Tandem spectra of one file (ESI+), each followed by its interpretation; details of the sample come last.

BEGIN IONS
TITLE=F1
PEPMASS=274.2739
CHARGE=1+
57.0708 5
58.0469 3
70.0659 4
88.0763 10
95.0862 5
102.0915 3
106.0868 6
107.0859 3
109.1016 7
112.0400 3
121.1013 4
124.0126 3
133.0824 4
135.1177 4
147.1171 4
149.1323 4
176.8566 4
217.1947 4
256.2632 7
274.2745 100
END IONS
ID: Ion formula C16H36NO2+; adduct and structure open. Class: Fatty Acyls. Retention time: 481 s.
Assigned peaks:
274.2745 C16H36NO2+ (precursor)
256.2632 C16H34NO+ (H2O lost)
149.1323 C11H17+
135.1177 C10H15+
121.1013 C9H13+
109.1016 C8H13+
107.0859 C8H11+
95.0862 C7H11+
57.0708 C4H9+

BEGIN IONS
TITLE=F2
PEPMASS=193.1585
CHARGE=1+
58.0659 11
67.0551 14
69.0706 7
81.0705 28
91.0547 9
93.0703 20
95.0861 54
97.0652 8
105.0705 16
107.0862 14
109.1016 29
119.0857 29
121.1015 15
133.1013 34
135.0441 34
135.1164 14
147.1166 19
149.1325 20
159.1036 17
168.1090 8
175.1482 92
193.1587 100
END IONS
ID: Ion formula C13H21O+; adduct and structure open. Retention time: 429 s.
Assigned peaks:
193.1587 C13H21O+ (precursor)
175.1482 C13H19+ (H2O lost)
149.1325 C11H17+ (C2H4O lost)
147.1166 C11H15+ (C2H6O lost)
135.1164 C10H15+ (C3H6O lost)
133.1013 C10H13+ (C3H8O lost)
121.1015 C9H13+ (C4H8O lost)
119.0857 C9H11+ (C4H10O lost)
109.1016 C8H13+ (C5H8O lost)
107.0862 C8H11+ (C5H10O lost)
105.0705 C8H9+ (C5H12O lost)
97.0652 C6H9O+ (C7H12 lost)
95.0861 C7H11+ (C6H10O lost)
93.0703 C7H9+
91.0547 C7H7+
81.0705 C6H9+
69.0706 C5H9+
67.0551 C5H7+

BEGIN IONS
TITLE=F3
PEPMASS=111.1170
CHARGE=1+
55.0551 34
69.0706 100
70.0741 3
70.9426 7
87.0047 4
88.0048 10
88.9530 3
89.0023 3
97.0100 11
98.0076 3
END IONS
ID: Ion formula C8H15+; adduct and structure open. Retention time: 427 s.
Assigned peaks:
69.0706 C5H9+ (C3H6 lost)
55.0551 C4H7+ (C4H8 lost)

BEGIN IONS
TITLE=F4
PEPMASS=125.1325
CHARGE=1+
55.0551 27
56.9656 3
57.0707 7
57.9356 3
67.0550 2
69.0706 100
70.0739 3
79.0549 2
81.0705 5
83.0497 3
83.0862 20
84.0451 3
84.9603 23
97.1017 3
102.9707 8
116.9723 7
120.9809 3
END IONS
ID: Ion formula C9H17+; adduct and structure open. Retention time: 428 s.
Assigned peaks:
83.0862 C6H11+ (C3H6 lost)
81.0705 C6H9+ (C3H8 lost)
69.0706 C5H9+ (C4H8 lost)
57.0707 C4H9+ (C5H8 lost)
55.0551 C4H7+ (C5H10 lost)

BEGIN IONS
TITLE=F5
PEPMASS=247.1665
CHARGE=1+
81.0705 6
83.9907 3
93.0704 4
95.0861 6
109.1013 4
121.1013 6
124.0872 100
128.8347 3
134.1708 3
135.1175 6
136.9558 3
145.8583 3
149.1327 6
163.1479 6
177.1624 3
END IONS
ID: Ion formula C12H19N6+; adduct and structure open. Retention time: 497 s.
Assigned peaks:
124.0872 C6H10N3+
95.0861 C7H11+
81.0705 C6H9+

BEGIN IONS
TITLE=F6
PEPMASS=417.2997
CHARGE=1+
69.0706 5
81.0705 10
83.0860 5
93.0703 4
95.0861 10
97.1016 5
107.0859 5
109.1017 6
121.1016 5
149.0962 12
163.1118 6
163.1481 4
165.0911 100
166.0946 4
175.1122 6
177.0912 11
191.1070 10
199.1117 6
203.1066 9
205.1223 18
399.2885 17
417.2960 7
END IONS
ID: Ion formula C26H41O4+; adduct and structure open. Class: Prenol lipids. Retention time: 419 s.
Assigned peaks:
417.2960 C26H41O4+ (precursor)
205.1223 C13H17O2+
203.1066 C13H15O2+
199.1117 C14H15O+
191.1070 C12H15O2+
177.0912 C11H13O2+
175.1122 C12H15O+
165.0911 C10H13O2+
163.1481 C12H19+
163.1118 C11H15O+
149.0962 C10H13O+
121.1016 C9H13+
109.1017 C8H13+
107.0859 C8H11+
97.1016 C7H13+
95.0861 C7H11+
93.0703 C7H9+
83.0860 C6H11+
81.0705 C6H9+
69.0706 C5H9+

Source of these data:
Organism: Rattus norvegicus
Instrument: Q Exactive
Sample metadata: material: feces; method: C18 reverse phase, positive mode, Q Exactive; strain: Sprague Dawley; treatment: control diet; sleep: ad libitum; time: time point 4; latitude and longitude as deposited: 42.06 N, 87.67 W; extract: methanol-water methanol-water (1:1)
Title: ONR Primary - Stool and Plasma
